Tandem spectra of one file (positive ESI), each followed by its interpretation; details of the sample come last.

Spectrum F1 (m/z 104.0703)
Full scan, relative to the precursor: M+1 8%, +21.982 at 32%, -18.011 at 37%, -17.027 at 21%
58.0651=100.0 = C3H8N+ loss of CH2O2
44.0496=49.6 = C2H6N+ loss of C2H4O2
82.8795=48.8
104.0707=46.4 = precursor
Result: The ion is C4H10NO2+. Retention time: 12.5 min. Energy setting: 50.
Structure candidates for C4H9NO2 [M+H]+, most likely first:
N-Ethylglycine, CCNCC(=O)O 25%
Dimethylglycine, CN(C)CC(=O)O 6%
3-amino-1-hydroxybutan-2-one, CC(N)C(=O)CO 4%
Methyl L-alaninate, COC(=O)C(C)N 3%
not listed 62%

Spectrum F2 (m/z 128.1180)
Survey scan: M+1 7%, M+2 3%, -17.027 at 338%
70.0650=100.0 = C4H8N+ loss of C2H6N2
111.0913=66.2 = C6H11N2+ loss of NH3
44.0495=26.4 = C2H6N+ loss of C4H8N2
42.0338=17.1 = C2H4N+ loss of C4H10N2
Result: The ion is C6H14N3+. Retention time: 19.9 min. Energy setting: 50.

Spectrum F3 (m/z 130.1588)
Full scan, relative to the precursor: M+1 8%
130.1589=100.0 = precursor
57.0697=29.9 = C4H9+ loss of C4H11N
74.0964=17.2 = C4H12N+ loss of C4H8
84.0808=7.2
41.0385=5.8 = C3H5+ loss of C5H15N
105.0472=3.9
Result: The ion is C8H20N+. Class: Organonitrogen compounds. Retention time: 19.1 min. Energy setting: 50.

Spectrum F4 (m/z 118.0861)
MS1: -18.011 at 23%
118.0863=100.0 = precursor
72.0808=84.4 = C4H10N+ loss of CH2O2
59.0729=21.2
51.0710=16.2
45.0375=15.9
74.0266=14.2
66.0356=14.0
Result: The ion is C5H12NO2+. Class: Carboxylic acids and derivatives. Retention time: 19.5 min. Energy setting: 50.

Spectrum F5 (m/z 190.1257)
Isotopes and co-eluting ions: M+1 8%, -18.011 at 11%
190.1257=100.0 = precursor
57.0698=60.1 = C4H9+
130.1291=55.7
78.0005=47.5 = CH4NOS+
Result: The ion is C9H20NOS+. Retention time: 14.1 min. Energy setting: 50.

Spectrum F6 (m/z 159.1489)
44.0495=100.0 = C2H6N+
72.0807=92.9 = C4H10N+ loss of C4H9NO
46.0227=82.0
40.9052=70.5
66.0342=61.8 = C4H4N+ loss of C4H15NO
Result: The ion is C8H19N2O+. Retention time: 11.6 min. Energy setting: 50.

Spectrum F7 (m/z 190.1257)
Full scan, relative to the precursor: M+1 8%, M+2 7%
190.1264=100.0 = precursor
57.0697=69.3 = C4H9+
78.0009=62.2 = CH4NOS+
143.8918=52.0
Result: The ion is C9H20NOS+. Retention time: 12.6 min. Energy setting: 50.

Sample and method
MS platform: Thermo Orbitrap Exploris 240
Run type: blank
Study: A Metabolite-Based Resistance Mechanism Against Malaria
